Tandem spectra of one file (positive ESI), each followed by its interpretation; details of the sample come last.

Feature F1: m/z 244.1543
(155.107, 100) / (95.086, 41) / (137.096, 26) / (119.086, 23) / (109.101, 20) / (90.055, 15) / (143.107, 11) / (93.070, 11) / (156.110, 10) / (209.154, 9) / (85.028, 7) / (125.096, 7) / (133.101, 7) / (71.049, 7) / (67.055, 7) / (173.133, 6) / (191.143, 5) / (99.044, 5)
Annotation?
The ion is C12H22NO4+. Estimated probability 1.00. It comes off at 3.4 min.

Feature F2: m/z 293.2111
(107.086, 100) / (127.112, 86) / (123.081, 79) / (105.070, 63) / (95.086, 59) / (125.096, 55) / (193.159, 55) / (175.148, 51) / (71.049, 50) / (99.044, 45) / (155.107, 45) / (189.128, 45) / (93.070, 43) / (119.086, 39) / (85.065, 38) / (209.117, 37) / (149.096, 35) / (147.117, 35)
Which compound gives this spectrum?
The ion is C18H29O3+. Estimated probability 1.00. It comes off at 3.5 min.

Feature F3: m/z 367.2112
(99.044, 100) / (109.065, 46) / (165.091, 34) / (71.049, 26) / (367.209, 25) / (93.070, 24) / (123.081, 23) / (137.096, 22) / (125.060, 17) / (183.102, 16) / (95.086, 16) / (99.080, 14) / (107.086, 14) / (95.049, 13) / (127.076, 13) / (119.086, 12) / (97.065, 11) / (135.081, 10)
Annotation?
Best ion formula, uncertain: C20H31O6+. Estimated probability 0.67. It comes off at 3.5 min.

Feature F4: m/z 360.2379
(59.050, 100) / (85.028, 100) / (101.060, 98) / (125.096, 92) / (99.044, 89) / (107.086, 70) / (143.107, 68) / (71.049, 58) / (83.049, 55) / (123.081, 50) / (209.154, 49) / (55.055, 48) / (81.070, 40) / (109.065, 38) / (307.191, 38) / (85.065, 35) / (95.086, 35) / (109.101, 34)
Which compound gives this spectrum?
The ion is C18H34NO6+. Estimated probability 1.00. It comes off at 3.5 min.

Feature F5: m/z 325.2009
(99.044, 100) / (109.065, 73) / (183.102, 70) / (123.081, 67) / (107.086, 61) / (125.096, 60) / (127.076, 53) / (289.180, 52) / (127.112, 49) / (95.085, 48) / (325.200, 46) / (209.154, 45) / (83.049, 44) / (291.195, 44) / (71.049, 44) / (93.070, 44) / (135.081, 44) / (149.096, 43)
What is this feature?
The ion is C18H29O5+. Estimated probability 0.92. It comes off at 3.5 min.

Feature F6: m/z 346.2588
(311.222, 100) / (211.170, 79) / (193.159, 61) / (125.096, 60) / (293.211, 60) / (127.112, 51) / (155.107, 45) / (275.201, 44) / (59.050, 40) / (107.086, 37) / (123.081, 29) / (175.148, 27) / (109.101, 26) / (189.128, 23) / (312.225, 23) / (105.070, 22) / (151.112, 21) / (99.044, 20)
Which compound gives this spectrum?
C18H36NO5+; most likely C18H32O5 as [M+NH4]+. No structure assigned. Estimated probability 0.91. It comes off at 3.6 min.

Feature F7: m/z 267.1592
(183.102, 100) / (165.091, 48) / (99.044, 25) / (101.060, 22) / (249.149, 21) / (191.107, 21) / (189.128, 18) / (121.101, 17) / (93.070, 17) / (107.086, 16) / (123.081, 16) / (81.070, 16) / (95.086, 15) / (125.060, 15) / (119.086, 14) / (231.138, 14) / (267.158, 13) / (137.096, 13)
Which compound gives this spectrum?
The ion is C15H23O4+. Estimated probability 1.00. It comes off at 3.6 min.

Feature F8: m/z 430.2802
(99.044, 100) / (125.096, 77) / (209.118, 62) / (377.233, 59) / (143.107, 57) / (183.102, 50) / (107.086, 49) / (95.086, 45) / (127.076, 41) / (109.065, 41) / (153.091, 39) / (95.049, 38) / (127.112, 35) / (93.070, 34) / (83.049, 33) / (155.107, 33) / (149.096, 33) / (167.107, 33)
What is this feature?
The ion is C22H40NO7+. Estimated probability 0.98. It comes off at 3.6 min.

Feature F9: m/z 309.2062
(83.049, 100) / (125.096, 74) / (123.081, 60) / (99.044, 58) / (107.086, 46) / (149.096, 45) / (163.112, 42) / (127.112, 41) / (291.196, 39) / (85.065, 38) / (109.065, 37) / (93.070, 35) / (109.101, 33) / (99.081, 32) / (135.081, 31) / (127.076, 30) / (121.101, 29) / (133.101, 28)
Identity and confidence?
The ion is C18H29O4+. Estimated probability 1.00. It comes off at 3.6 min.

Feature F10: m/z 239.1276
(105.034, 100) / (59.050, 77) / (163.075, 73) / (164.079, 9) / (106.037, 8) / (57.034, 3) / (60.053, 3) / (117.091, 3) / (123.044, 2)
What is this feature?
C13H19O4+; most likely C13H18O4 as [M+H]+. No structure assigned. Class: Benzene and substituted derivatives. Estimated probability 0.99. It comes off at 3.9 min.
Ranked candidates for C13H18O4 [M+H]+: 1-(1-hydroxypropan-2-yloxy)propan-2-yl benzoate, CC(CO)OCC(C)OC(=O)c1ccccc1, p=5%; 3-(3-hydroxypropoxy)propyl benzoate, O=C(OCCCOCCCO)c1ccccc1, p=4%; 1-(2-hydroxypropoxy)propan-2-yl benzoate, CC(O)COCC(C)OC(=O)c1ccccc1, p=3%; something else, p=88%

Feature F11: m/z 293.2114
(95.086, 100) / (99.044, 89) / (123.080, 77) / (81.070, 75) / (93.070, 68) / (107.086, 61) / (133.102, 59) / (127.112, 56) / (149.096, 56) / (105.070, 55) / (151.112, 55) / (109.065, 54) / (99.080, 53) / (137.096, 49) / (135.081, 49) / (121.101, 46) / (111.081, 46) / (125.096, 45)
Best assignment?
The ion is C18H29O3+. Estimated probability 1.00. It comes off at 4.0 min.

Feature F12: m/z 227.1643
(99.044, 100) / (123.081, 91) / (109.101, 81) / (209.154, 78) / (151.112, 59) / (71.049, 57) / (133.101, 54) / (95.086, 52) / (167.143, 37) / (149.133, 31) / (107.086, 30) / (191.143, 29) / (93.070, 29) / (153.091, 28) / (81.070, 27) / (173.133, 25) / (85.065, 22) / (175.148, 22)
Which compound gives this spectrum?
The ion is C13H23O3+. Estimated probability 1.00. It comes off at 4.0 min.

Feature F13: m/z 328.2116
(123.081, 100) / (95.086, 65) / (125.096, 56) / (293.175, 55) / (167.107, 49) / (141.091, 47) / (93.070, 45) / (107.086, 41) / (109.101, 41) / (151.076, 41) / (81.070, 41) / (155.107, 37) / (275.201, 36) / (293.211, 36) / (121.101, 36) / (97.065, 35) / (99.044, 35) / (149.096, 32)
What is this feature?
Best ion formula, uncertain: C17H30NO5+. Estimated probability 0.59. It comes off at 4.0 min.

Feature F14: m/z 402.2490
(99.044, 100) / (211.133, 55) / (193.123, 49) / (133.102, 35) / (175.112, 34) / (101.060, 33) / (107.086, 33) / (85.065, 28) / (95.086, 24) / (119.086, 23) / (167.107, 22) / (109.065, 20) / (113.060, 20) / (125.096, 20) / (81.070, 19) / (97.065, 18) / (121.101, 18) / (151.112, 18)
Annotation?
Best ion formula, uncertain: C20H36NO7+. Estimated probability 0.78. It comes off at 4.0 min.

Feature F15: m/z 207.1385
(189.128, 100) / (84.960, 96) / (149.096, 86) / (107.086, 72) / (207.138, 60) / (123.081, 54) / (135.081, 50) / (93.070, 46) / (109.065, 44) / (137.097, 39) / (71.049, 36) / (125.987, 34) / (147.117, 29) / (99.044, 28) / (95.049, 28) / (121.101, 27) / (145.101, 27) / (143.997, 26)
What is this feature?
The ion is C13H19O2+. Estimated probability 1.00. It comes off at 4.1 min.

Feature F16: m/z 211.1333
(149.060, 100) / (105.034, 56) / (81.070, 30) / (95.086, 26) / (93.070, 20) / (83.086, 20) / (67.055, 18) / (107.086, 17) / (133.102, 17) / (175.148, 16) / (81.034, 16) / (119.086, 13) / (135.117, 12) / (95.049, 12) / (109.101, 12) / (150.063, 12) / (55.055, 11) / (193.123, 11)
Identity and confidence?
The ion is C12H19O3+. Estimated probability 1.00. It comes off at 4.1 min.

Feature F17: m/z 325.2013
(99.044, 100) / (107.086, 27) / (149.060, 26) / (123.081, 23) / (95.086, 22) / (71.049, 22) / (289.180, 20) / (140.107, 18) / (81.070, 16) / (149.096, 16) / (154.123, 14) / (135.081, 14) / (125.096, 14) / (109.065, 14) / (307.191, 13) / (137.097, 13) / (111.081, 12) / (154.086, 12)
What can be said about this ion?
Best ion formula, uncertain: C18H29O5+. Estimated probability 0.81. It comes off at 4.2 min.

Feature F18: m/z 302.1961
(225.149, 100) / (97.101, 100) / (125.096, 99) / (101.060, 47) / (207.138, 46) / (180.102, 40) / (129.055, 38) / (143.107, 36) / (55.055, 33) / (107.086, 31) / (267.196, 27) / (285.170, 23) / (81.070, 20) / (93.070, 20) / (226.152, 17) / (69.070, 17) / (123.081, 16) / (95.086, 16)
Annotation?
The ion is C15H28NO5+. Estimated probability 0.99. It comes off at 4.2 min.

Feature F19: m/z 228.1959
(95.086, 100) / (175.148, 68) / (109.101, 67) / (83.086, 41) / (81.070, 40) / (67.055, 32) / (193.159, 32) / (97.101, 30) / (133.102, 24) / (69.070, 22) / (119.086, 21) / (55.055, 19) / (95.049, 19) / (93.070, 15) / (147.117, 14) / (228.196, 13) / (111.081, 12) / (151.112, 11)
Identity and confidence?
The ion is C13H26NO2+. Estimated probability 1.00. It comes off at 4.2 min.

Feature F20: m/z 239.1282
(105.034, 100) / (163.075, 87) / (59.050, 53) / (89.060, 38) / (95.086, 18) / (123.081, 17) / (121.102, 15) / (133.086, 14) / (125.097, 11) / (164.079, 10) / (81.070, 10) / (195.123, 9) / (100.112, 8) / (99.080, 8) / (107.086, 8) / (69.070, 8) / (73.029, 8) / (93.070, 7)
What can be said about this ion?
C13H19O4+; most likely C13H18O4 as [M+H]+. No structure assigned. Estimated probability 0.94. It comes off at 4.3 min.

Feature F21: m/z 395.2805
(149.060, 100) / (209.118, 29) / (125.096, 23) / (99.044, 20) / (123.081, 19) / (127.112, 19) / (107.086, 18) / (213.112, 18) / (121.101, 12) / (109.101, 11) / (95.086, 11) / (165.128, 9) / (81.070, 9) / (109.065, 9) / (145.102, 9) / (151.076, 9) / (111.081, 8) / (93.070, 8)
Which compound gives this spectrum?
The ion is C23H39O5+. Another ion of the same compound would help confirm this. Estimated probability 0.90. It comes off at 4.3 min.

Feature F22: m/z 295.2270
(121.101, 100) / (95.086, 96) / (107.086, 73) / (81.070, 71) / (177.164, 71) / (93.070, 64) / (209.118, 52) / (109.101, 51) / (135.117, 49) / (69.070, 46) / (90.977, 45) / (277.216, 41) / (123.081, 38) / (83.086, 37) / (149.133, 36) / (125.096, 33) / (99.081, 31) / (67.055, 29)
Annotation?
The ion is C18H31O3+. Estimated probability 1.00. It comes off at 4.3 min.

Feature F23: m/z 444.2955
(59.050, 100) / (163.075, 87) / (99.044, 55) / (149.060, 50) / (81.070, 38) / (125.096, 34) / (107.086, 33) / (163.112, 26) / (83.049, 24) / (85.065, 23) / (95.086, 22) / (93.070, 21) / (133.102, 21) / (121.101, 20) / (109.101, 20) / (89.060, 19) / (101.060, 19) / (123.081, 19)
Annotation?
Best ion formula, uncertain: C23H42NO7+. Estimated probability 0.81. It comes off at 4.3 min.

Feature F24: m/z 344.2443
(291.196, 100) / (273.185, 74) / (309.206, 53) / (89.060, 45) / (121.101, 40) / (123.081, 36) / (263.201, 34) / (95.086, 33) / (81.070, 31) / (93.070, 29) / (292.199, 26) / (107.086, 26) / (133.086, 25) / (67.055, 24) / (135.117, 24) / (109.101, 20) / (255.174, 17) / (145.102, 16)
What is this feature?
C18H34NO5+; most likely C18H30O5 as [M+NH4]+. No structure assigned. Estimated probability 0.95. It comes off at 4.4 min.

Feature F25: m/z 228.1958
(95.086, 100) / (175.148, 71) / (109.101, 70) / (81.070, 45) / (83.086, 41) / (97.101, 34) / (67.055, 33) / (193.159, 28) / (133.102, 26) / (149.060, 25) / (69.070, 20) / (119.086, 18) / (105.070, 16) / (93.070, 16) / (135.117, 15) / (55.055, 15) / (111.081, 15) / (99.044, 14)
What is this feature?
The ion is C13H26NO2+. Estimated probability 1.00. It comes off at 4.4 min.

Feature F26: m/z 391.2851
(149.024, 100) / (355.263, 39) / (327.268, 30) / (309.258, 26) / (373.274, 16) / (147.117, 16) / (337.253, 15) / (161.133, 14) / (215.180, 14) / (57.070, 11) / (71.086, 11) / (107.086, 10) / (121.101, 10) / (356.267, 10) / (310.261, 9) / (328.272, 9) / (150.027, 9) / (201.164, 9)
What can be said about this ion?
The ion is C24H39O4+. Estimated probability 1.00. It comes off at 4.5 min.

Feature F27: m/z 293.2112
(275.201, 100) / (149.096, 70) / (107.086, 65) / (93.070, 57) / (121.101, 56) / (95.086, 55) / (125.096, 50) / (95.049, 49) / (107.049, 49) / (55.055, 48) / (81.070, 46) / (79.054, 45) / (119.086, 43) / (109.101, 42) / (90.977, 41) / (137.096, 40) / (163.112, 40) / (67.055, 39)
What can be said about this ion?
The ion is C18H29O3+. Estimated probability 1.00. It comes off at 4.5 min.

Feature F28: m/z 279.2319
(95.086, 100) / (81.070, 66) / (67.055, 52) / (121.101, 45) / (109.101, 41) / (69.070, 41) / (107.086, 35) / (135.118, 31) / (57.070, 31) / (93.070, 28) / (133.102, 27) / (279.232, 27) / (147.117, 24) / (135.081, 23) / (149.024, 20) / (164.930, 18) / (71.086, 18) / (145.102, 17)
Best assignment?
The ion is C18H31O2+. Estimated probability 1.00. It comes off at 4.6 min.

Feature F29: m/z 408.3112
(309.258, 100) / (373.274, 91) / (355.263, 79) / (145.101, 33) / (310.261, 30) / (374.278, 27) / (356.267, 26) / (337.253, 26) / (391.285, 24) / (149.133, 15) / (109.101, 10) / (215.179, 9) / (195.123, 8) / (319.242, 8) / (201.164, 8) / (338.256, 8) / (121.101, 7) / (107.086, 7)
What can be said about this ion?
Level 3: C24H38O4 | [M+NH4]+ | 12-Ketolithocholic acid or isomer | CC(CCC(=O)O)C1CCC2C3CCC4CC(O)CCC4(C)C3CC(=O)C12C. It comes off at 4.7 min.

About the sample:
Sample origin: Homo sapiens
MS platform: Q Exactive
Study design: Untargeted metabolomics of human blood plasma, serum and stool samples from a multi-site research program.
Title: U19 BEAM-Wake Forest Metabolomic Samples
